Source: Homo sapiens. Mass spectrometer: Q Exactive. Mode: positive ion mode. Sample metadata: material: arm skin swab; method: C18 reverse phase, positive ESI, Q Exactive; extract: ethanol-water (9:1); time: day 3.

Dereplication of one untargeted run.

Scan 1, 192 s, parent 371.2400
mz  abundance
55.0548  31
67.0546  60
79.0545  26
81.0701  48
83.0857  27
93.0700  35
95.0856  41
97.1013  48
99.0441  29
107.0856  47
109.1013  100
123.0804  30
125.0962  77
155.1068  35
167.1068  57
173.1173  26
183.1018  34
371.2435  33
The ion is C20H35O6+. This ion alone may not settle the call.
Peak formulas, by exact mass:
- 55.0548 C4H7+
- 67.0546 C5H7+
- 79.0545 C6H7+
- 81.0701 C6H9+
- 83.0857 C6H11+
- 93.0700 C7H9+
- 95.0856 C7H11+
- 97.1013 C7H13+
- 99.0441 C5H7O2+
- 107.0856 C8H11+
- 109.1013 C8H13+
- 155.1068 C9H15O2+
- 167.1068 C10H15O2+
- 173.1173 C9H17O3+
- 183.1018 C10H15O3+
- 371.2435 C20H35O6+ precursor

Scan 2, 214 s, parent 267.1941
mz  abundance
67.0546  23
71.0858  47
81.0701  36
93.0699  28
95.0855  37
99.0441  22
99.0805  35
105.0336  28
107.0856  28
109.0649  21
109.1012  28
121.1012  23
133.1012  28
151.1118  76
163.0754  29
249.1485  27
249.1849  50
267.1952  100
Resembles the [M+H]+ spectrum of FA 18:3;O (m/z 295.2268); the precursor differs by -C2H4. Ion C16H27O3+, neutral C16H26O3. The formula is firmer than the structure.
Peak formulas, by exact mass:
- 67.0546 C5H7+
- 71.0858 C5H11+
- 81.0701 C6H9+
- 93.0699 C7H9+
- 95.0855 C7H11+
- 99.0805 C6H11O+
- 107.0856 C8H11+
- 109.0649 C7H9O+
- 109.1012 C8H13+
- 151.1118 C10H15O+
- 249.1849 C16H25O2+ (loss of H2O)
- 267.1952 C16H27O3+ precursor

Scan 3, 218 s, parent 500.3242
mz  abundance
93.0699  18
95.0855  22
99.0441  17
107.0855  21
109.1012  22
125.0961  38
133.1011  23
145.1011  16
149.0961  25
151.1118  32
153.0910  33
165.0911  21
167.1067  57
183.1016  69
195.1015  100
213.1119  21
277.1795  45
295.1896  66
Likely formula C26H42O8 ([M+NH4]+, ion C26H46NO8+).
Peak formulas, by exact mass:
- 93.0699 C7H9+
- 95.0855 C7H11+
- 99.0441 C5H7O2+
- 107.0855 C8H11+
- 109.1012 C8H13+
- 145.1011 C11H13+
- 149.0961 C10H13O+
- 151.1118 C10H15O+
- 153.0910 C9H13O2+
- 165.0911 C10H13O2+
- 167.1067 C10H15O2+
- 183.1016 C10H15O3+
- 195.1015 C11H15O3+
- 213.1119 C11H17O4+
- 277.1795 C17H25O3+
- 295.1896 C17H27O4+

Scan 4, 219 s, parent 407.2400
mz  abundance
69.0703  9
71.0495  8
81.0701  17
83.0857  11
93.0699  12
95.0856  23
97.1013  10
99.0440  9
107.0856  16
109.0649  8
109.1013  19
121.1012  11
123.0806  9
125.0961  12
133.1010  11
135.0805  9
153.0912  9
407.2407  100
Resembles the [M+Na]+ spectrum of a known compound (CC(=O)OC1C(O)C(C)(O)C(C=CC(=O)O)C2(C)CCCC(C)(C)C12, m/z 377.1935); the precursor differs by +C2H6. So [M+Na]+ of C21H36O6. The formula is firmer than the structure.
Peak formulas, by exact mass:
- 69.0703 C5H9+
- 71.0495 C4H7O+
- 81.0701 C6H9+
- 83.0857 C6H11+
- 93.0699 C7H9+
- 95.0856 C7H11+
- 97.1013 C7H13+
- 99.0440 C5H7O2+
- 107.0856 C8H11+
- 109.0649 C7H9O+
- 109.1013 C8H13+
- 135.0805 C9H11O+
- 407.2407 C21H36NaO6+ precursor

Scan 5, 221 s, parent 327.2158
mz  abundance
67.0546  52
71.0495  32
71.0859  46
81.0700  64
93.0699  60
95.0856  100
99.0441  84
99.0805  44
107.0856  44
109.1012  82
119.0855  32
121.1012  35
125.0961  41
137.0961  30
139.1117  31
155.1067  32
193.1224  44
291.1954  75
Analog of FA 18:3;O; mass difference +31.9898, +O2. So [M+H]+ of C18H30O5. The link is tentative.
Peak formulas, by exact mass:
- 67.0546 C5H7+
- 71.0495 C4H7O+
- 71.0859 C5H11+
- 81.0700 C6H9+
- 93.0699 C7H9+
- 95.0856 C7H11+
- 99.0441 C5H7O2+
- 99.0805 C6H11O+
- 107.0856 C8H11+
- 109.1012 C8H13+
- 119.0855 C9H11+
- 137.0961 C9H13O+
- 155.1067 C9H15O2+
- 193.1224 C12H17O2+

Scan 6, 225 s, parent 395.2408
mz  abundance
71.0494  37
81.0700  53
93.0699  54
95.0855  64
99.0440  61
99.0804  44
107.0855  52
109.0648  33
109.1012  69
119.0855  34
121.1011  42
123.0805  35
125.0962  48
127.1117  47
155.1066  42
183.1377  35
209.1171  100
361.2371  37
The ion is C20H36NaO6+. This ion alone may not settle the call.
Peak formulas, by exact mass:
- 71.0494 C4H7O+
- 81.0700 C6H9+
- 93.0699 C7H9+
- 95.0855 C7H11+
- 99.0440 C5H7O2+
- 99.0804 C6H11O+
- 107.0855 C8H11+
- 109.0648 C7H9O+
- 109.1012 C8H13+
- 119.0855 C9H11+
- 127.1117 C8H15O+
- 155.1066 C9H15O2+
- 183.1377 C11H19O2+
- 209.1171 C12H17O3+

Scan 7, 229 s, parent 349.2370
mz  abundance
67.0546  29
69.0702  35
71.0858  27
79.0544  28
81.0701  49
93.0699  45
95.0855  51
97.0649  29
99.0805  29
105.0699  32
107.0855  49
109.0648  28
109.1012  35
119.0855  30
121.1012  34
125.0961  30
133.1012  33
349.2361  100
Best ion formula, uncertain: C21H33O4+.
Peak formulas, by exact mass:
- 67.0546 C5H7+
- 69.0702 C5H9+
- 71.0858 C5H11+
- 79.0544 C6H7+
- 81.0701 C6H9+
- 93.0699 C7H9+
- 95.0855 C7H11+
- 97.0649 C6H9O+
- 99.0805 C6H11O+
- 105.0699 C8H9+
- 107.0855 C8H11+
- 109.0648 C7H9O+
- 109.1012 C8H13+
- 119.0855 C9H11+
- 349.2361 C21H33O4+ precursor

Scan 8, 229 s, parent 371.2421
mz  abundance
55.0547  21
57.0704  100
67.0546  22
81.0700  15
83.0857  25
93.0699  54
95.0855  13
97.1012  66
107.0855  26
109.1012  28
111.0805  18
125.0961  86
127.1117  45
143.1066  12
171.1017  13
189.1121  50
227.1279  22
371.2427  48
Best ion formula, uncertain: C20H35O6+.
Peak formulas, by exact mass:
- 55.0547 C4H7+
- 57.0704 C4H9+
- 67.0546 C5H7+
- 81.0700 C6H9+
- 83.0857 C6H11+
- 93.0699 C7H9+
- 95.0855 C7H11+
- 97.1012 C7H13+
- 107.0855 C8H11+
- 109.1012 C8H13+
- 111.0805 C7H11O+
- 127.1117 C8H15O+
- 143.1066 C8H15O2+
- 171.1017 C9H15O3+
- 189.1121 C9H17O4+
- 227.1279 C12H19O4+
- 371.2427 C20H35O6+ precursor

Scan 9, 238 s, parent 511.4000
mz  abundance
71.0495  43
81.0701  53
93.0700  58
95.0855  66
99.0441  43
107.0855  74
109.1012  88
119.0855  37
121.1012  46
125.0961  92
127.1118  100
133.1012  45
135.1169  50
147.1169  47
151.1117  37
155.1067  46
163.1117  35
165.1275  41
The ion is C30H55O6+. Class: Prenol lipids.
Peak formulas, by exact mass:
- 71.0495 C4H7O+
- 81.0701 C6H9+
- 93.0700 C7H9+
- 95.0855 C7H11+
- 99.0441 C5H7O2+
- 107.0855 C8H11+
- 109.1012 C8H13+
- 119.0855 C9H11+
- 127.1118 C8H15O+
- 135.1169 C10H15+
- 147.1169 C11H15+
- 151.1117 C10H15O+
- 155.1067 C9H15O2+
- 163.1117 C11H15O+
- 165.1275 C11H17O+

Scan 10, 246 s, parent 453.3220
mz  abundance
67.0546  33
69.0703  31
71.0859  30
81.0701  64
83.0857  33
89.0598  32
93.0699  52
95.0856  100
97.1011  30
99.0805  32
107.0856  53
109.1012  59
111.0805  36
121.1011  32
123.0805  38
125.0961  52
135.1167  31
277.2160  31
Best formula C26H44O6 as [M+H]+; not identified further.
Peak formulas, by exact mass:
- 67.0546 C5H7+
- 69.0703 C5H9+
- 71.0859 C5H11+
- 81.0701 C6H9+
- 83.0857 C6H11+
- 93.0699 C7H9+
- 95.0856 C7H11+
- 97.1011 C7H13+
- 99.0805 C6H11O+
- 107.0856 C8H11+
- 109.1012 C8H13+
- 111.0805 C7H11O+
- 135.1167 C10H15+
- 277.2160 C18H29O2+

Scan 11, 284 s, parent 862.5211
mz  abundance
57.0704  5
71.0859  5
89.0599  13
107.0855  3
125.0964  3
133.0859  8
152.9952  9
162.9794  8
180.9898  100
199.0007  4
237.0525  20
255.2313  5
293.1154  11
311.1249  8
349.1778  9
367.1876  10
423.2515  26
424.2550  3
Likely formula C20H39O7P ([2M+NH4]+, ion C40H82NO14P2+). Class: Organic phosphonic acids and derivatives. This ion alone may not settle the call.
Peak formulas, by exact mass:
- 57.0704 C4H9+
- 71.0859 C5H11+
- 89.0599 C4H9O2+
- 152.9952 C3H6O5P+
- 162.9794 C4H4O5P+
- 180.9898 C4H6O6P+
- 199.0007 C4H8O7P+
- 237.0525 C8H14O6P+
- 255.2313 C16H31O2+
- 311.1249 C12H24O7P+
- 367.1876 C16H32O7P+

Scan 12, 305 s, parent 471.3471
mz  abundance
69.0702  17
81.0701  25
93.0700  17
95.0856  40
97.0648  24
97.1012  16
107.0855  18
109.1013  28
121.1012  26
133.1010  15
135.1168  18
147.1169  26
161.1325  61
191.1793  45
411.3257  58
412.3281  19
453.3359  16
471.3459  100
The ion is C30H47O4+. Class: Prenol lipids.
Peak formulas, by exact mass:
- 69.0702 C5H9+
- 81.0701 C6H9+
- 93.0700 C7H9+
- 95.0856 C7H11+
- 97.0648 C6H9O+
- 97.1012 C7H13+
- 107.0855 C8H11+
- 109.1013 C8H13+
- 135.1168 C10H15+
- 147.1169 C11H15+
- 161.1325 C12H17+
- 191.1793 C14H23+
- 411.3257 C28H43O2+ (loss of C2H4O2)
- 453.3359 C30H45O3+ (loss of H2O)
- 471.3459 C30H47O4+ precursor

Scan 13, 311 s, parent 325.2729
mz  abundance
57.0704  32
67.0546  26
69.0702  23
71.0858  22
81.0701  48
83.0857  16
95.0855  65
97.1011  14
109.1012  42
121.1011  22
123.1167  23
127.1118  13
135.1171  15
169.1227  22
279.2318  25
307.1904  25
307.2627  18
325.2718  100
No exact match. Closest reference: FA 16:1 ([M+H]+ 255.2319), shifted by +70.0419 (+C4H6O). That gives C20H36O3 ([M+H]+). Treat the relationship as a lead only.
Peak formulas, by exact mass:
- 57.0704 C4H9+
- 67.0546 C5H7+
- 69.0702 C5H9+
- 71.0858 C5H11+
- 81.0701 C6H9+
- 83.0857 C6H11+
- 95.0855 C7H11+
- 97.1011 C7H13+
- 109.1012 C8H13+
- 123.1167 C9H15+
- 127.1118 C8H15O+
- 135.1171 C10H15+
- 169.1227 C10H17O2+
- 307.2627 C20H35O2+ (loss of H2O)
- 325.2718 C20H37O3+ precursor

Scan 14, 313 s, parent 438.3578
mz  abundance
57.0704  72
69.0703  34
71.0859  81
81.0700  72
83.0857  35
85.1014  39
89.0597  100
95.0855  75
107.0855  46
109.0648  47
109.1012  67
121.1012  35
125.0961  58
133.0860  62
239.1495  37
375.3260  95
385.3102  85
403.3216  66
Likely formula C26H44O4 ([M+NH4]+, ion C26H48NO4+).
Peak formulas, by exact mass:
- 57.0704 C4H9+
- 69.0703 C5H9+
- 71.0859 C5H11+
- 81.0700 C6H9+
- 83.0857 C6H11+
- 85.1014 C6H13+
- 95.0855 C7H11+
- 107.0855 C8H11+
- 109.0648 C7H9O+
- 109.1012 C8H13+
- 375.3260 C25H43O2+ (loss of CH5NO2)
- 385.3102 C26H41O2+ (loss of 2 H2O + NH3)
- 403.3216 C26H43O3+ (loss of H2O + NH3)

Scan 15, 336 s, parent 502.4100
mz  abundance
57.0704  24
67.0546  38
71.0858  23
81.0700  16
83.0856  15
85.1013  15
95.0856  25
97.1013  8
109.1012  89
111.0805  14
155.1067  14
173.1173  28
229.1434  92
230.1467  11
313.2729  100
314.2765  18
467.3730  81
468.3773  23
Best ion formula, uncertain: C28H56NO6+.
Peak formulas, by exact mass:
- 57.0704 C4H9+
- 67.0546 C5H7+
- 71.0858 C5H11+
- 81.0700 C6H9+
- 83.0856 C6H11+
- 85.1013 C6H13+
- 95.0856 C7H11+
- 97.1013 C7H13+
- 109.1012 C8H13+
- 111.0805 C7H11O+
- 155.1067 C9H15O2+
- 173.1173 C9H17O3+
- 229.1434 C12H21O4+
- 313.2729 C19H37O3+
- 467.3730 C28H51O5+ (loss of H2O + NH3)

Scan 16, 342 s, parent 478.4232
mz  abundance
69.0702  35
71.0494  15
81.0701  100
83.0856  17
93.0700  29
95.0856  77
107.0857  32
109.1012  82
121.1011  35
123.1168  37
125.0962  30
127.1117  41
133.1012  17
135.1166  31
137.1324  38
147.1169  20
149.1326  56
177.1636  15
Likely formula C30H52O3 ([M+NH4]+, ion C30H56NO3+). Class: Prenol lipids.
Candidates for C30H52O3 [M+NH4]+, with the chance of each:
- 0.16 Protopanaxadiol, CC(C)=CCCC(C)(O)C1CCC2(C)C1C(O)CC1C3(C)CCC(O)C(C)(C)C3CCC12C
- 0.06 Cycloartane-3,24,25-triol, CC(CCC(O)C(C)(C)O)C1CCC2(C)C3CCC4C(C)(C)C(O)CCC45CC35CCC12C
- 0.04 CC(=CCCC=C(C)CCC1C2(C)CCC(O2)C1(C)C)CCC=C(C)CCC(O)C(C)(C)O
- 0.04 Panaxadiol, CC1(C)CCCC(C)(C2CCC3(C)C2C(O)CC2C4(C)CCC(O)C(C)(C)C4CCC23C)O1
- 0.70 something else
Peak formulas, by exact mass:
- 69.0702 C5H9+
- 71.0494 C4H7O+
- 81.0701 C6H9+
- 83.0856 C6H11+
- 93.0700 C7H9+
- 95.0856 C7H11+
- 107.0857 C8H11+
- 109.1012 C8H13+
- 123.1168 C9H15+
- 127.1117 C8H15O+
- 135.1166 C10H15+
- 137.1324 C10H17+
- 147.1169 C11H15+
- 149.1326 C11H17+
- 177.1636 C13H21+

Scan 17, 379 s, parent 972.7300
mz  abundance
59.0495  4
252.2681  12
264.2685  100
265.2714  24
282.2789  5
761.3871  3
[M+H]+ of Hex2Cer 42:2;O2, C54H101NO13.
Peak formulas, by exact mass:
- 252.2681 C17H34N+
- 264.2685 C18H34N+
- 282.2789 C18H36NO+
